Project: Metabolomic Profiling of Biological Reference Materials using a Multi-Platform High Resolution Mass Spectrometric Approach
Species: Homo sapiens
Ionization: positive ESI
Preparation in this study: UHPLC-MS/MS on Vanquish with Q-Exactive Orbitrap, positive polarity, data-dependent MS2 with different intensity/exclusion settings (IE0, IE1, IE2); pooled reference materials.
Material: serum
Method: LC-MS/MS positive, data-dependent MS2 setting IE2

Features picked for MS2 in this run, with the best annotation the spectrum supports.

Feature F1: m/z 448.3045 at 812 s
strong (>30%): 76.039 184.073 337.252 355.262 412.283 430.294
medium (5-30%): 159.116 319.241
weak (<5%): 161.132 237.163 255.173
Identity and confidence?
Level 4: C26H42NO5+.
Peaks:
  430.294 C26H40NO4+ (H2O lost)
  412.283 C26H38NO3+ (2 H2O lost)
  355.262 C24H35O2+ (C2H7NO3 lost)
  337.252 C24H33O+ (C2H9NO4 lost)
  319.241 C24H31+ (C2H11NO5 lost)
  255.173 C18H23O+ (C8H19NO4 lost)
  237.163 C18H21+
  184.073 C9H12O4+•
  161.132 C12H17+
  159.116 C12H15+
  76.039 C2H6NO2+

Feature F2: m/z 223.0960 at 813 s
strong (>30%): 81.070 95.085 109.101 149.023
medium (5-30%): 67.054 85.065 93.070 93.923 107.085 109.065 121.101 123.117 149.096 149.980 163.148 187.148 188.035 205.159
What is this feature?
C12H15O4+; most likely C12H14O4 as [M+H]+. No structure assigned.
Peaks:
  149.096 C10H13O+ (C2H2O3 lost)
  149.023 C8H5O3+ (C4H10O lost)
  123.117 C9H15+ (C3O4 lost)
  121.101 C9H13+ (C3H2O4 lost)
  109.101 C8H13+ (C4H2O4 lost)
  109.065 C7H9O+ (C5H6O3 lost)
  107.085 C8H11+ (C4H4O4 lost)
  95.085 C7H11+ (C5H4O4 lost)
  93.070 C7H9+ (C5H6O4 lost)
  85.065 C5H9O+ (C7H6O3 lost)
  81.070 C6H9+ (C6H6O4 lost)
  67.054 C5H7+ (C7H8O4 lost)
Chance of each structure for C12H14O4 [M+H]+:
  Diethyl phthalate, CCOC(=O)c1ccccc1C(=O)OCC (0.30)
  Monobutyl phthalate, CCCCOC(=O)c1ccccc1C(=O)O (0.18)
  something else (0.52)

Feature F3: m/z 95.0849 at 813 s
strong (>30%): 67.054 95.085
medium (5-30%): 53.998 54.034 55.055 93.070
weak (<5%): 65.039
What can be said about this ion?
Composition C7H11+; not identified further.
Peaks:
  95.085 C7H11+ precursor
  67.054 C5H7+ (C2H4 lost)
  65.039 C5H5+ (C2H6 lost)
  55.055 C4H7+ (C3H4 lost)

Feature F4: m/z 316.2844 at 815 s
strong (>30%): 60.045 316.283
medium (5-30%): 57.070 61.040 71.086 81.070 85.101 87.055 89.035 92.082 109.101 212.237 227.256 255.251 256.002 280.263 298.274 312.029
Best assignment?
Composition C18H38NO3+; not identified further.
Peaks:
  316.283 C18H38NO3+ precursor
  298.274 C18H36NO2+ (H2O lost)
  280.263 C18H34NO+ (2 H2O lost)
  212.237 C14H30N+ (C4H8O3 lost)
  109.101 C8H13+
  85.101 C6H13+
  81.070 C6H9+
  71.086 C5H11+
  60.045 C2H6NO+
  57.070 C4H9+

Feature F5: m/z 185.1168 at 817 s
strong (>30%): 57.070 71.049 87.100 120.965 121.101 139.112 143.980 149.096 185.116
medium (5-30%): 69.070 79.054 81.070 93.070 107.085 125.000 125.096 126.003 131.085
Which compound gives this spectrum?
Composition C10H17O3+; not identified further.
Peaks:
  185.116 C10H17O3+ precursor
  149.096 C10H13O+ (2 H2O lost)
  139.112 C9H15O+ (CH2O2 lost)
  131.085 C10H11+ (3 H2O lost)
  125.096 C8H13O+ (C2H4O2 lost)
  121.101 C9H13+ (CH2O2 + H2O lost)
  107.085 C8H11+ (C2H6O3 lost)
  93.070 C7H9+ (C3H8O3 lost)
  81.070 C6H9+ (C4H8O3 lost)
  79.054 C6H7+ (C4H10O3 lost)
  71.049 C4H7O+ (C6H10O2 lost)
  69.070 C5H9+ (C5H8O3 lost)
  57.070 C4H9+ (C6H8O3 lost)

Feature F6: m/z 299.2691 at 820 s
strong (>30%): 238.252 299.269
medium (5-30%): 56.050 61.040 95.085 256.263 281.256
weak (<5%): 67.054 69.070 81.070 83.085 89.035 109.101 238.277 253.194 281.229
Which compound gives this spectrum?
Composition C17H35N2O2+; not identified further.
Peaks:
  299.269 C17H35N2O2+ precursor
  256.263 C16H34NO+ (HNCO lost)
  238.252 C16H32N+ (CH3NO2 lost)
  109.101 C8H13+ (C9H22N2O2 lost)
  95.085 C7H11+
  89.035 C2H5N2O2+
  83.085 C6H11+
  81.070 C6H9+
  69.070 C5H9+
  67.054 C5H7+
  56.050 C3H6N+

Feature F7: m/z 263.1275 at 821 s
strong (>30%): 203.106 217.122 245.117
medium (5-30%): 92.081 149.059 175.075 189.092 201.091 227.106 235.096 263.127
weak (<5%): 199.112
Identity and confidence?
C15H19O4+; most likely C15H18O4 as [M+H]+. No structure assigned.
Peaks:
  263.127 C15H19O4+ precursor
  245.117 C15H17O3+ (H2O lost)
  235.096 C13H15O4+ (C2H4 lost)
  227.106 C15H15O2+ (2 H2O lost)
  217.122 C14H17O2+ (CH2O2 lost)
  203.106 C13H15O2+ (C2H4O2 lost)
  201.091 C13H13O2+ (C2H6O2 lost)
  199.112 C14H15O+ (CH2O2 + H2O lost)
  189.092 C12H13O2+ (C3H6O2 lost)
  175.075 C11H11O2+ (C4H8O2 lost)
  149.059 C9H9O2+ (C6H10O2 lost)
Chance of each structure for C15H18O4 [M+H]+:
  CC(=CCC1=CC(=O)C(C)=C(C)C1=O)CCC(=O)O (0.09)
  Cc1c(O)cc(C=CC2(C)CCC(=O)O2)c(O)c1C (0.08)
  something else (0.83)

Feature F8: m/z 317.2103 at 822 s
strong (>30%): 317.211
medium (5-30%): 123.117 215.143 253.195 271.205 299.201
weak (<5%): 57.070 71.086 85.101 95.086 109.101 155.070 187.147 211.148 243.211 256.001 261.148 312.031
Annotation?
Composition C20H29O3+; not identified further.
Peaks:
  317.211 C20H29O3+ precursor
  299.201 C20H27O2+ (H2O lost)
  271.205 C19H27O+ (CH2O2 lost)
  261.148 C16H21O3+ (C4H8 lost)
  253.195 C19H25+ (CH2O2 + H2O lost)
  243.211 C18H27+ (C2H2O3 lost)
  215.143 C15H19O+ (C5H10O2 lost)
  211.148 C16H19+ (C4H10O3 lost)
  187.147 C14H19+ (C6H10O3 lost)
  155.070 C8H11O3+ (C12H18 lost)
  123.117 C9H15+ (C11H14O3 lost)
  109.101 C8H13+
  95.086 C7H11+
  85.101 C6H13+
  71.086 C5H11+
  57.070 C4H9+

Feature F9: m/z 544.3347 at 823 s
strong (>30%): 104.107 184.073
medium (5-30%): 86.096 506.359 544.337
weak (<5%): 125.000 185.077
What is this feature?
Composition C26H52NNaO7P+; not identified further. Another ion of the same compound would help confirm this.
Peaks:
  544.337 C26H52NNaO7P+ precursor
  104.107 C5H14NO+
  86.096 C5H12N+

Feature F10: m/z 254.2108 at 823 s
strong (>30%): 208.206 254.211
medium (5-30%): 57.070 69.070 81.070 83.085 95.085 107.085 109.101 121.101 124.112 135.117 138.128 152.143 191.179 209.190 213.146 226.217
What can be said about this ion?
Composition C15H28NO2+; not identified further.
Peaks:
  254.211 C15H28NO2+ precursor
  226.217 C14H28NO+ (CO lost)
  209.190 C14H25O+ (CH3NO lost)
  208.206 C14H26N+ (CH2O2 lost)
  191.179 C14H23+ (CH5NO2 lost)
  152.143 C10H18N+ (C5H10O2 lost)
  138.128 C9H16N+ (C6H12O2 lost)
  135.117 C10H15+ (C5H13NO2 lost)
  124.112 C8H14N+ (C7H14O2 lost)
  121.101 C9H13+ (C6H15NO2 lost)
  109.101 C8H13+ (C7H15NO2 lost)
  107.085 C8H11+ (C7H17NO2 lost)
  95.085 C7H11+ (C8H17NO2 lost)
  83.085 C6H11+ (C9H17NO2 lost)
  81.070 C6H9+ (C9H19NO2 lost)
  69.070 C5H9+ (C10H19NO2 lost)
  57.070 C4H9+ (C11H19NO2 lost)

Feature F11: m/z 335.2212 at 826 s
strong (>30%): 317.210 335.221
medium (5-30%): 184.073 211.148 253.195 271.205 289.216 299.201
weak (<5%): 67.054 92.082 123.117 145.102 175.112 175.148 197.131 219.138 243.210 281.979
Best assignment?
C20H31O4+; most likely C20H30O4 as [M+H]+. No structure assigned.
Peaks:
  335.221 C20H31O4+ precursor
  317.210 C20H29O3+ (H2O lost)
  299.201 C20H27O2+ (2 H2O lost)
  289.216 C19H29O2+ (CH2O2 lost)
  271.205 C19H27O+ (CH2O2 + H2O lost)
  253.195 C19H25+ (CH6O4 lost)
  243.210 C18H27+ (C2H4O4 lost)
  219.138 C14H19O2+ (C6H12O2 lost)
  184.073 C9H12O4+•
  175.148 C13H19+ (C7H12O4 lost)
  175.112 C12H15O+ (C8H16O3 lost)
  123.117 C9H15+
  67.054 C5H7+
Chance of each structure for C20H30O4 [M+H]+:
  C=CC1(C)CC(O)C2(CCC3C(C)(C(=O)O)CCCC3(C)C2=O)C1 (0.09)
  8alpha-8-Hydroxy-12-oxo-13-abieten-18-oic acid, CC(C)C1=CC2(O)CCC3C(C)(C(=O)O)CCCC3(C)C2CC1=O (0.07)
  something else (0.84)

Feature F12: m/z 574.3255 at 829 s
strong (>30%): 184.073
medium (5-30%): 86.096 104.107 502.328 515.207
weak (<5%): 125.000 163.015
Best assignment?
Composition C26H54ClNO8P+; not identified further. Likely class: Glycerophospholipids.
Peaks:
  502.328 C26H49NO6P+ (H5ClO2 lost)
  104.107 C5H14NO+
  86.096 C5H12N+
Chance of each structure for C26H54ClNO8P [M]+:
  CCCCCCCCC(O)C(Cl)CCCCCCCC(=O)OC(CO)CO[P+]([O-])(O)OCC[N+](C)(C)C (0.14)
  something else (0.86)
